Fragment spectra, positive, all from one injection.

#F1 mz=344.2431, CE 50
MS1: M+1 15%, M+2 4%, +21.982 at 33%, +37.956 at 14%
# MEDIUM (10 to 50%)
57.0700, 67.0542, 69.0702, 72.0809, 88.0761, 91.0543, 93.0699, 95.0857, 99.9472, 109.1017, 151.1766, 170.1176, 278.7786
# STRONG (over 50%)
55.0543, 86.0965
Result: Likely formula C18H33NO5 ([M+H]+, ion C18H34NO5+). Retention 0.8 min.
Assigned peaks: 55.0543 = C4H7+; 57.0700 = C4H9+; 67.0542 = C5H7+; 69.0702 = C5H9+; 72.0809 = C4H10N+; 86.0965 = C5H12N+; 88.0761 = C4H10NO+; 91.0543 = C7H7+; 93.0699 = C7H9+; 95.0857 = C7H11+; 109.1017 = C8H13+; 170.1176 = C9H16NO2+

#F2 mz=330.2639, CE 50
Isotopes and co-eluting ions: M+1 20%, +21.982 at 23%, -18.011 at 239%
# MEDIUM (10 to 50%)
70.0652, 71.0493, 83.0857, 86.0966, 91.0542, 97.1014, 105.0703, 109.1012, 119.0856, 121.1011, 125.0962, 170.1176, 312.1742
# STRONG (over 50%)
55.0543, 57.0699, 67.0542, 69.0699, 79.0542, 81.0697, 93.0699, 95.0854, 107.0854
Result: Composition C18H36NO4+; not identified further. Retention 0.8 min.
Assigned peaks: 55.0543 = C4H7+; 57.0699 = C4H9+; 67.0542 = C5H7+; 69.0699 = C5H9+; 71.0493 = C4H7O+; 79.0542 = C6H7+; 81.0697 = C6H9+; 83.0857 = C6H11+; 91.0542 = C7H7+; 93.0699 = C7H9+; 95.0854 = C7H11+; 97.1014 = C7H13+; 105.0703 = C8H9+; 107.0854 = C8H11+; 109.1012 = C8H13+; 119.0856 = C9H11+; 121.1011 = C9H13+; 125.0962 = C8H13O+; 170.1176 = C9H16NO2+

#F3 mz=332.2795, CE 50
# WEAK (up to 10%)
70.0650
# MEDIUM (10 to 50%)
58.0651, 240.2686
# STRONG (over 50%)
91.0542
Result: Composition C18H38NO4+; not identified further. Class: Fatty Acyls. Retention 0.8 min.
Assigned peaks: 91.0542 = C7H7+; 240.2686 = C16H34N+ loss of C2H4O4

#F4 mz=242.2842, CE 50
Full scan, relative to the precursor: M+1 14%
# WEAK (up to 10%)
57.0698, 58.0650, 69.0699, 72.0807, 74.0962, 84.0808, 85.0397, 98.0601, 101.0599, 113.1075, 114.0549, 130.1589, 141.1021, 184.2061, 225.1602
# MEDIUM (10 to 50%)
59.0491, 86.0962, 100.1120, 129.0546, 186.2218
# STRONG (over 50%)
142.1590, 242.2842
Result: Composition C16H36N+; not identified further. Class: Organonitrogen compounds. Retention 0.8 min.
Assigned peaks: 57.0698 = C4H9+; 58.0650 = C3H8N+; 69.0699 = C5H9+; 72.0807 = C4H10N+; 74.0962 = C4H12N+; 86.0962 = C5H12N+; 100.1120 = C6H14N+; 130.1589 = C8H20N+; 142.1590 = C9H20N+; 184.2061 = C12H26N+ loss of C4H10; 186.2218 = C12H28N+ loss of C4H8; 242.2842 = C16H36N+ precursor

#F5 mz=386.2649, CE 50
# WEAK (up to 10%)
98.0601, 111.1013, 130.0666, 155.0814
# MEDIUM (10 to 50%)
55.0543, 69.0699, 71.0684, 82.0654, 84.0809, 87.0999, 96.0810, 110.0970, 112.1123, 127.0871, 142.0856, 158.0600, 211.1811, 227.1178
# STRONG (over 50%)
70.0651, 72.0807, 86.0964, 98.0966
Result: Composition C19H36N3O5+; not identified further. Another ion of the same compound would help confirm this. Retention 0.9 min.
Assigned peaks: 55.0543 = C4H7+; 69.0699 = C5H9+; 70.0651 = C4H8N+; 72.0807 = C4H10N+; 82.0654 = C5H8N+; 84.0809 = C5H10N+; 86.0964 = C5H12N+; 96.0810 = C6H10N+; 98.0601 = C5H8NO+; 98.0966 = C6H12N+; 110.0970 = C7H12N+; 112.1123 = C7H14N+; 127.0871 = C6H11N2O+; 142.0856 = C7H12NO2+; 155.0814 = C7H11N2O2+; 158.0600 = C10H8NO+; 211.1811 = C12H23N2O+

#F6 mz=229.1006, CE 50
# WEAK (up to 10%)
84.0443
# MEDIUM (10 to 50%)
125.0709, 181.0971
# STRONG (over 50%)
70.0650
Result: Likely formula C10H16N2O2S ([M+H]+, ion C10H17N2O2S+). Class: Carboxylic acids and derivatives. Retention 0.9 min.
Ranked candidates for C10H16N2O2S [M+H]+: cyclo(methionylpropyl), CSCCC1NC(=O)C2CCCN2C1=O (49%); something else (51%)
Assigned peaks: 70.0650 = C4H8N+; 125.0709 = C6H9N2O+; 181.0971 = C9H13N2O2+ loss of CH4S

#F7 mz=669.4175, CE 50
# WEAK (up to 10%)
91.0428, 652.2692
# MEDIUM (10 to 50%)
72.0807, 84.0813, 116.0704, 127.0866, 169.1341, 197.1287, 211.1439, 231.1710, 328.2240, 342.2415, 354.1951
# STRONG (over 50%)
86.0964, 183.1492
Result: Likely formula C32H56N6O9 ([M+H]+, ion C32H57N6O9+). Retention 0.9 min.
Assigned peaks: 72.0807 = C4H10N+; 84.0813 = C5H10N+; 86.0964 = C5H12N+; 116.0704 = C5H10NO2+; 127.0866 = C6H11N2O+; 169.1341 = C9H17N2O+; 183.1492 = C10H19N2O+; 197.1287 = C10H17N2O2+; 211.1439 = C11H19N2O2+; 231.1710 = C11H23N2O3+; 342.2415 = C20H30N4O+•

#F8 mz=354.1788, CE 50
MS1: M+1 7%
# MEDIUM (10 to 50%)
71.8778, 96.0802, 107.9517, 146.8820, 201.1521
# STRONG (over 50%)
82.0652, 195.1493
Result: Likely formula C15H29N3O4 ([M+K]+, ion C15H29KN3O4+). Another ion of the same compound would help confirm this. Retention 1.4 min.
Assigned peaks: 82.0652 = C5H8N+; 96.0802 = C6H10N+; 195.1493 = C11H19N2O+; 201.1521 = C14H19N+•

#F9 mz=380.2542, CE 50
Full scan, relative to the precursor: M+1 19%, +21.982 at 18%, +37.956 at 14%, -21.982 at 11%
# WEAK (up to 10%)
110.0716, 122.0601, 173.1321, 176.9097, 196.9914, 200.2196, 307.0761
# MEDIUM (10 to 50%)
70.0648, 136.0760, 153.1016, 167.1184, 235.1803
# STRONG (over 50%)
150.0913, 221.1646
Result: Best ion formula, uncertain: C20H34N3O4+. Retention 1.5 min.
Assigned peaks: 70.0648 = C4H8N+; 110.0716 = C5H8N3+; 122.0601 = C7H8NO+; 136.0760 = C8H10NO+; 150.0913 = C9H12NO+; 153.1016 = C8H13N2O+; 167.1184 = C9H15N2O+; 173.1321 = C13H17+; 221.1646 = C13H21N2O+; 235.1803 = C14H23N2O+

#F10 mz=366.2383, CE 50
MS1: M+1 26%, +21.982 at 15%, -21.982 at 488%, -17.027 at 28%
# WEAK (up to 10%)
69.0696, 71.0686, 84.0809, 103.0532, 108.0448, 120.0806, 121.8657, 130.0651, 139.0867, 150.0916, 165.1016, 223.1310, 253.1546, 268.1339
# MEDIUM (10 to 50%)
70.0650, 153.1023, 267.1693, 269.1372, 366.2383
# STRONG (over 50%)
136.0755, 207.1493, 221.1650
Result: Composition C19H32N3O4+; not identified further. Another ion of the same compound would help confirm this. Retention 1.5 min.
Assigned peaks: 69.0696 = C5H9+; 70.0650 = C4H8N+; 84.0809 = C5H10N+; 103.0532 = C8H7+; 108.0448 = C6H6NO+; 120.0806 = C8H10N+; 130.0651 = C9H8N+; 136.0755 = C8H10NO+; 139.0867 = C7H11N2O+; 150.0916 = C9H12NO+; 153.1023 = C8H13N2O+; 165.1016 = C9H13N2O+; 207.1493 = C12H19N2O+; 221.1650 = C13H21N2O+; 253.1546 = C13H21N2O3+; 267.1693 = C14H23N2O3+ loss of C5H9NO; 269.1372 = C12H19N3O4+•; 366.2383 = C19H32N3O4+ precursor

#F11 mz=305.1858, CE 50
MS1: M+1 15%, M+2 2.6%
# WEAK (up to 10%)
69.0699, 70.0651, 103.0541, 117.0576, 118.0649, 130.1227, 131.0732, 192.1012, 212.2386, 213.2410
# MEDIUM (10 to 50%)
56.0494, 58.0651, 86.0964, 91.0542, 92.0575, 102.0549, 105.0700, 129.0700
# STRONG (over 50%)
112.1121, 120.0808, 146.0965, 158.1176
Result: Best ion formula, uncertain: C17H25N2O3+. Class: Carboxylic acids and derivatives. Retention 1.5 min.
Ranked candidates: Ethylaminobenzylmethylcarbonyl group, CCCCC(C(=O)O)N1CCNC(Cc2ccccc2)C1=O as [M+H]+ (22%); CC(C)CC(NCCNC(Cc1ccccc1)C(=O)O)C(=O)O as [M+H-H2O]+ (in silico) (4%); something else (74%)
Assigned peaks: 56.0494 = C3H6N+; 58.0651 = C3H8N+; 69.0699 = C5H9+; 70.0651 = C4H8N+; 86.0964 = C5H12N+; 91.0542 = C7H7+; 102.0549 = C4H8NO2+; 103.0541 = C8H7+; 105.0700 = C8H9+; 112.1121 = C7H14N+; 118.0649 = C8H8N+; 120.0808 = C8H10N+; 129.0700 = C10H9+; 130.1227 = C7H16NO+; 146.0965 = C10H12N+; 158.1176 = C8H16NO2+; 192.1012 = C11H14NO2+

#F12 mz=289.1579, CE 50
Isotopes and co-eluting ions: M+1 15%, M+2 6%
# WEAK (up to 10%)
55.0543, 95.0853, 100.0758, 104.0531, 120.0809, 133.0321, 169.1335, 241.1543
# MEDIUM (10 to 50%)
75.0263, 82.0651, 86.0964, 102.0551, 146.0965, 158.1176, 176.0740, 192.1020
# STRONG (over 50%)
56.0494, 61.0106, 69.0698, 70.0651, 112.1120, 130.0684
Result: Likely formula C13H24N2O3S ([M+H]+, ion C13H25N2O3S+). Class: Carboxylic acids and derivatives. Retention 1.5 min.
Assigned peaks: 55.0543 = C4H7+; 56.0494 = C3H6N+; 61.0106 = C2H5S+; 69.0698 = C5H9+; 70.0651 = C4H8N+; 75.0263 = C3H7S+; 82.0651 = C5H8N+; 86.0964 = C5H12N+; 95.0853 = C7H11+; 100.0758 = C5H10NO+; 102.0551 = C4H8NO2+; 104.0531 = C4H10NS+; 112.1120 = C7H14N+; 120.0809 = C8H10N+; 130.0684 = C6H12NS+; 133.0321 = C5H9O2S+; 146.0965 = C10H12N+; 158.1176 = C8H16NO2+; 169.1335 = C9H17N2O+; 176.0740 = C7H14NO2S+; 192.1020 = C11H14NO2+ loss of C2H11NOS; 241.1543 = C12H21N2O3+ loss of CH4S

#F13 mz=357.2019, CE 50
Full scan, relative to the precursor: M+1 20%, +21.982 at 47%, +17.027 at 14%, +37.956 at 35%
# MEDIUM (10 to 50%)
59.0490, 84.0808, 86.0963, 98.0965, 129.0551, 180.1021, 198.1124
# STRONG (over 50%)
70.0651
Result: Likely formula C17H28N2O6 ([M+H]+, ion C17H29N2O6+). Class: Carboxylic acids and derivatives. Retention 1.6 min.
Assigned peaks: 59.0490 = C3H7O+; 70.0651 = C4H8N+; 84.0808 = C5H10N+; 86.0963 = C5H12N+; 98.0965 = C6H12N+; 129.0551 = C6H9O3+; 180.1021 = C10H14NO2+; 198.1124 = C10H16NO3+

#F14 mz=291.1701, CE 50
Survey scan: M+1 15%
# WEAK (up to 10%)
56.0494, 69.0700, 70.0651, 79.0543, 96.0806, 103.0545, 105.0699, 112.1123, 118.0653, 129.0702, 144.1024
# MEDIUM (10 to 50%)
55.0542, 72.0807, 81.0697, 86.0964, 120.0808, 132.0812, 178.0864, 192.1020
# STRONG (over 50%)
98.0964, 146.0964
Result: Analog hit: Valylphenylalanine | CC(C)C(N)C(O)=NC(Cc1ccccc1)C(=O)O | [M+H]+ | delta +26.0157 | +C2H2. (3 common, 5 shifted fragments) Ion C16H23N2O3+, neutral C16H22N2O3. The link is tentative. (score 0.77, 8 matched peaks). Retention 1.6 min.
Assigned peaks: 55.0542 = C4H7+; 72.0807 = C4H10N+; 79.0543 = C6H7+; 81.0697 = C6H9+; 98.0964 = C6H12N+; 103.0545 = C8H7+; 105.0699 = C8H9+; 120.0808 = C8H10N+; 129.0702 = C10H9+; 146.0964 = C10H12N+; 192.1020 = C11H14NO2+ loss of C5H9NO

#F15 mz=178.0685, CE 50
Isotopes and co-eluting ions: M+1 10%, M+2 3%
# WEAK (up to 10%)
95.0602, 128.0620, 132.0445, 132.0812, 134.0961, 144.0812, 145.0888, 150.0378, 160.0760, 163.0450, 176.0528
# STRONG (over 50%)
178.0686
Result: Composition C10H12NS+; not identified further. Retention 1.6 min.
Assigned peaks: 128.0620 = C10H8+•; 132.0812 = C9H10N+ loss of CH2S; 134.0961 = C9H12N+ loss of CS; 144.0812 = C10H10N+ loss of H2S; 145.0888 = C10H11N+•; 150.0378 = C8H8NS+ loss of C2H4; 163.0450 = C9H9NS+•; 178.0686 = C10H12NS+ precursor

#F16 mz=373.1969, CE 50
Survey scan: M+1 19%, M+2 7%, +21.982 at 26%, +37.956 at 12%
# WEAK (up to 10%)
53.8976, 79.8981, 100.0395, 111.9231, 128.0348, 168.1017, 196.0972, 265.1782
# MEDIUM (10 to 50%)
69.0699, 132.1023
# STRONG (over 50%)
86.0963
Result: Likely formula C17H28N2O7 ([M+H]+, ion C17H29N2O7+). Class: Carboxylic acids and derivatives. Retention 1.6 min.
Ranked candidates for C17H28N2O7 [M+H]+: CCC(C)C(NC(=O)C(NC(=O)C(=O)CCC(=O)O)C(C)CC)C(=O)O (in silico) (10%); something else (90%)
Assigned peaks: 69.0699 = C5H9+; 86.0963 = C5H12N+; 100.0395 = C4H6NO2+; 128.0348 = C5H6NO3+; 132.1023 = C6H14NO2+; 168.1017 = C9H14NO2+; 196.0972 = C10H14NO3+

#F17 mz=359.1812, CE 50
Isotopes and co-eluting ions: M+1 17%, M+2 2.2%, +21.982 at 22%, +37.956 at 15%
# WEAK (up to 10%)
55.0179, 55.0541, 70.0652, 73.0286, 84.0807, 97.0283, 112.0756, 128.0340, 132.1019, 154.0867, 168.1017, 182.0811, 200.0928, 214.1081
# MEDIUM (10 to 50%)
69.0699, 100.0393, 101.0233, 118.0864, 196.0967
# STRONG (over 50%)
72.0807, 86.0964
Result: Likely formula C16H26N2O7 ([M+H]+, ion C16H27N2O7+). Class: Carboxylic acids and derivatives. Retention 1.6 min.
Ranked candidates for C16H26N2O7 [M+H]+: CCC(C)C(NC(=O)C(=O)CCC(=O)O)C(=O)NC(C(=O)O)C(C)C (in silico) (22%); something else (78%)
Assigned peaks: 55.0541 = C4H7+; 69.0699 = C5H9+; 70.0652 = C4H8N+; 72.0807 = C4H10N+; 86.0964 = C5H12N+; 100.0393 = C4H6NO2+; 101.0233 = C4H5O3+; 118.0864 = C5H12NO2+; 128.0340 = C5H6NO3+; 132.1019 = C6H14NO2+; 154.0867 = C8H12NO2+; 168.1017 = C9H14NO2+; 196.0967 = C10H14NO3+; 214.1081 = C10H16NO4+

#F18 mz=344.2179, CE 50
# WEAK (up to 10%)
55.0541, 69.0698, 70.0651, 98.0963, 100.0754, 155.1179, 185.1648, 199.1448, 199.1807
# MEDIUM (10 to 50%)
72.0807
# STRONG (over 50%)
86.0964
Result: Likely formula C16H29N3O5 ([M+H]+, ion C16H30N3O5+). Retention 1.6 min.
Assigned peaks: 69.0698 = C5H9+; 70.0651 = C4H8N+; 72.0807 = C4H10N+; 86.0964 = C5H12N+; 98.0963 = C6H12N+; 155.1179 = C8H15N2O+; 199.1448 = C10H19N2O2+; 199.1807 = C11H23N2O+

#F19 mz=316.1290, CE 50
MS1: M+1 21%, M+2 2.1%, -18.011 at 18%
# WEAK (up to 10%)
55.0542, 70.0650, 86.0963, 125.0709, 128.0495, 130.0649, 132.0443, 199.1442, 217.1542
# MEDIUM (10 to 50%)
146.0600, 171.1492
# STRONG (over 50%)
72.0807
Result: Best ion formula, uncertain: C16H18N3O4+. Retention 1.7 min.
Ranked candidates for C16H17N3O4 [M+H]+: Asperochramide D, O=C1NC(CC2(O)C(=O)Nc3ccccc32)C(=O)N2CCCC12 (19%); something else (81%)
Assigned peaks: 55.0542 = C4H7+; 70.0650 = C4H8N+; 72.0807 = C4H10N+; 86.0963 = C5H12N+; 125.0709 = C6H9N2O+; 146.0600 = C9H8NO+

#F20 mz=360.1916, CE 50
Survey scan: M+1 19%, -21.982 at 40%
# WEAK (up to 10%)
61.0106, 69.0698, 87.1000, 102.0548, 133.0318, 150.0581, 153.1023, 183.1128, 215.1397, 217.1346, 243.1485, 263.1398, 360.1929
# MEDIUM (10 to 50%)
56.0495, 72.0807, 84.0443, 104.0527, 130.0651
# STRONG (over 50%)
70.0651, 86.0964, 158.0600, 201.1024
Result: Likely formula C19H25N3O4 ([M+H]+, ion C19H26N3O4+). Retention 1.7 min.
Assigned peaks: 56.0495 = C3H6N+; 69.0698 = C5H9+; 70.0651 = C4H8N+; 72.0807 = C4H10N+; 84.0443 = C4H6NO+; 86.0964 = C5H12N+; 102.0548 = C4H8NO2+; 130.0651 = C9H8N+; 153.1023 = C8H13N2O+; 158.0600 = C10H8NO+; 183.1128 = C9H15N2O2+; 201.1024 = C12H13N2O+; 215.1397 = C10H19N2O3+; 243.1485 = C15H19N2O+; 263.1398 = C14H19N2O3+ loss of C5H7NO; 360.1929 = C19H26N3O4+ precursor

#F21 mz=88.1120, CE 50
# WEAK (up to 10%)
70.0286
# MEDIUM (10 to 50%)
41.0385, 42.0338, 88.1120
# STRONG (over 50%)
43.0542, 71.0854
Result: Composition C5H14N+; not identified further. Class: Organonitrogen compounds. Retention 1.9 min.
Assigned peaks: 41.0385 = C3H5+ loss of C2H9N; 43.0542 = C3H7+ loss of C2H7N; 71.0854 = C5H11+ loss of NH3; 88.1120 = C5H14N+ precursor

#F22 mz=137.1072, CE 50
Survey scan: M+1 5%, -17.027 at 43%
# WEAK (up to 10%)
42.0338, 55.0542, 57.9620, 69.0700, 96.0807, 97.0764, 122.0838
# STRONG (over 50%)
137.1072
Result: Composition C8H13N2+; not identified further. Class: Diazines. Retention 1.9 min.
Assigned peaks: 42.0338 = C2H4N+ loss of C6H9N; 55.0542 = C4H7+ loss of C4H6N2; 69.0700 = C5H9+ loss of C3H4N2; 96.0807 = C6H10N+ loss of C2H3N; 97.0764 = C5H9N2+ loss of C3H4; 122.0838 = C7H10N2+•; 137.1072 = C8H13N2+ precursor

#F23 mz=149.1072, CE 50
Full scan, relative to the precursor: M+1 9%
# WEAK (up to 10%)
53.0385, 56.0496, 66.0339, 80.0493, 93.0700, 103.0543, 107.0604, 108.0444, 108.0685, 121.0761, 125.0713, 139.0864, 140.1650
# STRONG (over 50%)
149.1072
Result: Composition C9H13N2+; not identified further. Retention 1.9 min.
Assigned peaks: 53.0385 = C4H5+ loss of C5H8N2; 56.0496 = C3H6N+ loss of C6H7N; 66.0339 = C4H4N+ loss of C5H9N; 80.0493 = C5H6N+ loss of C4H7N; 93.0700 = C7H9+ loss of C2H4N2; 103.0543 = C8H7+ loss of CH6N2; 107.0604 = C6H7N2+ loss of C3H6; 108.0685 = C6H8N2+•; 121.0761 = C7H9N2+ loss of C2H4; 149.1072 = C9H13N2+ precursor

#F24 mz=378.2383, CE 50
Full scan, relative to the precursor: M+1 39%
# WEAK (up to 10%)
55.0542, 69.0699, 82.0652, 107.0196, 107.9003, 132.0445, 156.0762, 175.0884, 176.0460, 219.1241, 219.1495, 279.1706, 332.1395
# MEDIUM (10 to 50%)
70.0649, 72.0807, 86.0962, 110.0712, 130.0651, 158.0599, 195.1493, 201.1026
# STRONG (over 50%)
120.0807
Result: Likely formula C20H31N3O4 ([M+H]+, ion C20H32N3O4+). Retention 2.0 min.
Assigned peaks: 55.0542 = C4H7+; 70.0649 = C4H8N+; 72.0807 = C4H10N+; 82.0652 = C5H8N+; 86.0962 = C5H12N+; 110.0712 = C5H8N3+; 120.0807 = C8H10N+; 130.0651 = C9H8N+; 156.0762 = C6H10N3O2+; 158.0599 = C10H8NO+; 195.1493 = C11H19N2O+; 201.1026 = C12H13N2O+; 219.1495 = C13H19N2O+; 279.1706 = C15H23N2O3+ loss of C5H9NO

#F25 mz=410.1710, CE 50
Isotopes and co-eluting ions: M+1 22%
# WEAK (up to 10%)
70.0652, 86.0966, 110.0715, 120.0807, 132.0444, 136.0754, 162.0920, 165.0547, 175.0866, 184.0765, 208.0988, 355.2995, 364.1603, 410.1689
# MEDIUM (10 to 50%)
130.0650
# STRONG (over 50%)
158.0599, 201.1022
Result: Likely formula C22H23N3O5 ([M+H]+, ion C22H24N3O5+). Retention 2.3 min.
Assigned peaks: 70.0652 = C4H8N+; 110.0715 = C5H8N3+; 130.0650 = C9H8N+; 136.0754 = C8H10NO+; 158.0599 = C10H8NO+; 201.1022 = C12H13N2O+; 410.1689 = C22H24N3O5+ precursor

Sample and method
Organism or sample type: Escherichia coli
Acquired on: Thermo Orbitrap Exploris 240
Time: 2 h
Strain: clinical isolate
Material: culture supernatant
Dose: 4x MIC
Project: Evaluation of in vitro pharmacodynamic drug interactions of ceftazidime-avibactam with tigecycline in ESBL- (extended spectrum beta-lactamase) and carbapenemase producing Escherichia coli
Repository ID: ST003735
